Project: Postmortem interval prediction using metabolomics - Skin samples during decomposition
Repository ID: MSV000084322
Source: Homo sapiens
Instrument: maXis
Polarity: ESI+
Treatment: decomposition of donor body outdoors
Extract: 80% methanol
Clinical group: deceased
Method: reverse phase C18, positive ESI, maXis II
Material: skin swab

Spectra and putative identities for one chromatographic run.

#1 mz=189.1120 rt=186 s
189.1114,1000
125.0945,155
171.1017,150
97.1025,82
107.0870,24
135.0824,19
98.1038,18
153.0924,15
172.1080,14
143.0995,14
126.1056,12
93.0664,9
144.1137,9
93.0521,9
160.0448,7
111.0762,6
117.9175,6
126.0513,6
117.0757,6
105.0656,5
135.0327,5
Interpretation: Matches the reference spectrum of Azelaic acid. Formula C9H16O4, ion [M+H]+, structure O=C(O)CCCCCCCC(=O)O. In shorthand, FA 9:1;O2. Belongs to Lipids and lipid-like molecules / Fatty Acyls.
Annotated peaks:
  97.1025 = C7H13+ (loss of C2H4O4)
  107.0870 = C8H11+ (loss of CH6O4)
  125.0945 = C8H13O+ (loss of CH2O2 + H2O)
  153.0924 = C9H13O2+ (loss of 2 H2O)
  171.1017 = C9H15O3+ (loss of H2O)
  189.1114 = C9H17O4+ precursor

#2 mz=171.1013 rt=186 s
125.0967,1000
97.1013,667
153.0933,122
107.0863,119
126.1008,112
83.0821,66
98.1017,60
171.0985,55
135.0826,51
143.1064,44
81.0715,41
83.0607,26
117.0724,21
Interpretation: The ion is C9H15O3+.
Annotated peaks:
  81.0715 = C6H9+ (loss of C3H6O3)
  97.1013 = C7H13+ (loss of C2H2O3)
  107.0863 = C8H11+ (loss of CH2O2 + H2O)
  125.0967 = C8H13O+ (loss of CH2O2)
  143.1064 = C8H15O2+ (loss of CO)

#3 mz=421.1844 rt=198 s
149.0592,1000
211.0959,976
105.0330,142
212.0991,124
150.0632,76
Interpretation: The ion is C22H29O8+. Likely class: Benzene and substituted derivatives.
Annotated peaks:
  105.0330 = C7H5O+
  149.0592 = C9H9O2+
  211.0959 = C11H15O4+

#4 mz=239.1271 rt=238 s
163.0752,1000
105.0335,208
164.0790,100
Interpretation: Likely formula C13H18O4 ([M+H]+, ion C13H19O4+). Likely class: Benzene and substituted derivatives.
Annotated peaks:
  105.0335 = C7H5O+
  163.0752 = C10H11O2+ (loss of C3H8O2)
Structure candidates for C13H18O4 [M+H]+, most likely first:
  1-(2-hydroxypropoxy)propan-2-yl benzoate, CC(O)COCC(C)OC(=O)c1ccccc1 (0.30)
  3-(3-hydroxypropoxy)propyl benzoate, O=C(OCCCOCCCO)c1ccccc1 (0.12)
  2-(2-hydroxypropoxy)propyl benzoate, CC(O)COC(C)COC(=O)c1ccccc1 (0.06)
  1-(1-hydroxypropan-2-yloxy)propan-2-yl benzoate, CC(CO)OCC(C)OC(=O)c1ccccc1 (0.06)
  2-(1-hydroxypropan-2-yloxy)propyl benzoate, CC(CO)OC(C)COC(=O)c1ccccc1 (0.03)
  other (0.43)

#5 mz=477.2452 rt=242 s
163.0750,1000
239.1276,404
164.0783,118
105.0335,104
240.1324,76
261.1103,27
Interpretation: The ion is C26H37O8+. Likely class: Benzene and substituted derivatives.
Annotated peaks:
  105.0335 = C7H5O+
  163.0750 = C10H11O2+
  239.1276 = C13H19O4+
Structure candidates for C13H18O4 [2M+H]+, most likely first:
  1-(2-hydroxypropoxy)propan-2-yl benzoate, CC(O)COCC(C)OC(=O)c1ccccc1 (0.30)
  3-(3-hydroxypropoxy)propyl benzoate, O=C(OCCCOCCCO)c1ccccc1 (0.12)
  1-(1-hydroxypropan-2-yloxy)propan-2-yl benzoate, CC(CO)OCC(C)OC(=O)c1ccccc1 (0.08)
  2-(2-hydroxypropoxy)propyl benzoate, CC(O)COC(C)COC(=O)c1ccccc1 (0.07)
  other (0.43)

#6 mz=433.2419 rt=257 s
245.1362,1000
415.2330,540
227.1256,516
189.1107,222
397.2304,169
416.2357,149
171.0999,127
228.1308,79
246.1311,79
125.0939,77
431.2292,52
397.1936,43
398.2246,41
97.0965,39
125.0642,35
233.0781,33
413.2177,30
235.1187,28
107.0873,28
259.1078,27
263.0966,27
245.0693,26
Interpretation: Ion formula probably C21H37O9+.
Annotated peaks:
  171.0999 = C9H15O3+
  189.1107 = C9H17O4+
  227.1256 = C12H19O4+
  245.1362 = C12H21O5+
  415.2330 = C21H35O8+ (loss of H2O)

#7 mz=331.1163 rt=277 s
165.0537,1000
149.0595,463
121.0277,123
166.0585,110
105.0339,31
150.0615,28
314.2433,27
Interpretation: Likely formula C18H18O6 ([M+H]+, ion C18H19O6+). Likely class: Benzene and substituted derivatives.
Annotated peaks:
  121.0277 = C7H5O2+
  149.0595 = C9H9O2+
  165.0537 = C9H9O3+
Structure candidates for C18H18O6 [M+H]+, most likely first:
  O=C(OCCOCCOC(=O)c1ccc(O)cc1)c1ccccc1 (in silico) (0.15)
  O=C(OCCOCCOC(=O)c1ccccc1O)c1ccccc1 (in silico) (0.03)
  other (0.82)

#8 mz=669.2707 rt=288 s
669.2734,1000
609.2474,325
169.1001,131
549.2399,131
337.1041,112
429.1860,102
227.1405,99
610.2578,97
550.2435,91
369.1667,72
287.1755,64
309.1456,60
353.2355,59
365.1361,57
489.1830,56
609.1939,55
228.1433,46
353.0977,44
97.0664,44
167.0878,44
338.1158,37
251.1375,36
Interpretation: Formula only (level 4): C33H45BrN6O4, [M+H]+.
Annotated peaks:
  97.0664 = C6H9O+
  169.1001 = C13H13+
  227.1405 = C11H19N2O3+
  251.1375 = C13H19N2O3+
  287.1755 = C17H23N2O2+
  353.2355 = C21H29N4O+
  609.2474 = C32H42BrN4O3+ (loss of CH4N2O)
  669.2734 = C33H46BrN6O4+ precursor

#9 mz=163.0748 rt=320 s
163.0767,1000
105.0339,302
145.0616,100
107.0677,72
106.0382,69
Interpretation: The ion is C10H11O2+. May be an in-source fragment.
Annotated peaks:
  105.0339 = C7H5O+ (loss of C3H6O)
  163.0767 = C10H11O2+ precursor

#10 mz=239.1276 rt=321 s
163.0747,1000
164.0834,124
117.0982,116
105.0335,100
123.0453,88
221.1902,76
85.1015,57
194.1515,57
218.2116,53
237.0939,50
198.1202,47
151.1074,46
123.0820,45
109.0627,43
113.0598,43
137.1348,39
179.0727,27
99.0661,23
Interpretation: Likely formula C13H18O4 ([M+H]+, ion C13H19O4+). Likely class: Benzene and substituted derivatives.
Annotated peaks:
  85.1015 = C6H13+
  105.0335 = C7H5O+
  113.0598 = C6H9O2+
  123.0453 = C7H7O2+
  123.0820 = C8H11O+
  163.0747 = C10H11O2+ (loss of C3H8O2)
Structure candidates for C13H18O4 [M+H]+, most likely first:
  1-(2-hydroxypropoxy)propan-2-yl benzoate, CC(O)COCC(C)OC(=O)c1ccccc1 (0.30)
  3-(3-hydroxypropoxy)propyl benzoate, O=C(OCCCOCCCO)c1ccccc1 (0.12)
  2-(2-hydroxypropoxy)propyl benzoate, CC(O)COC(C)COC(=O)c1ccccc1 (0.06)
  1-(1-hydroxypropan-2-yloxy)propan-2-yl benzoate, CC(CO)OCC(C)OC(=O)c1ccccc1 (0.06)
  2-(1-hydroxypropan-2-yloxy)propyl benzoate, CC(CO)OC(C)COC(=O)c1ccccc1 (0.03)
  other (0.43)

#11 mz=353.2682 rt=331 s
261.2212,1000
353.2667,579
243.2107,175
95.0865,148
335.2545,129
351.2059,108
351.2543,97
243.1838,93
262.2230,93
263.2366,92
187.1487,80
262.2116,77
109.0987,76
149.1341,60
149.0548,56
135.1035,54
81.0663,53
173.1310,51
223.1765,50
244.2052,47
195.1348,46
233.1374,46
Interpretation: Likely formula C21H36O4 ([M+H]+, ion C21H37O4+). Likely class: Fatty Acyls.
Annotated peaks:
  95.0865 = C7H11+
  149.1341 = C11H17+
  173.1310 = C13H17+
  187.1487 = C14H19+
  243.2107 = C18H27+
  261.2212 = C18H29O+ (loss of C3H8O3)
  263.2366 = C18H31O+ (loss of C3H6O3)
  335.2545 = C21H35O3+ (loss of H2O)
  353.2667 = C21H37O4+ precursor

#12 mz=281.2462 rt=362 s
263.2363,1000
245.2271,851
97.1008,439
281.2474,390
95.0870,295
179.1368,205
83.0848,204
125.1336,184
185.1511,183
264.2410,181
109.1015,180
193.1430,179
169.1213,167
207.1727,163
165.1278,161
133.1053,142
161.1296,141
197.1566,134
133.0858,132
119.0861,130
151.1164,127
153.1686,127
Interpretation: The ion is C18H33O2+. Likely class: Fatty Acyls.
Annotated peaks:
  83.0848 = C6H11+
  95.0870 = C7H11+
  97.1008 = C7H13+
  109.1015 = C8H13+
  119.0861 = C9H11+
  125.1336 = C9H17+
  165.1278 = C11H17O+
  169.1213 = C10H17O2+
  207.1727 = C14H23O+ (loss of C4H10O)
  245.2271 = C18H29+ (loss of 2 H2O)
  263.2363 = C18H31O+ (loss of H2O)
  281.2474 = C18H33O2+ precursor
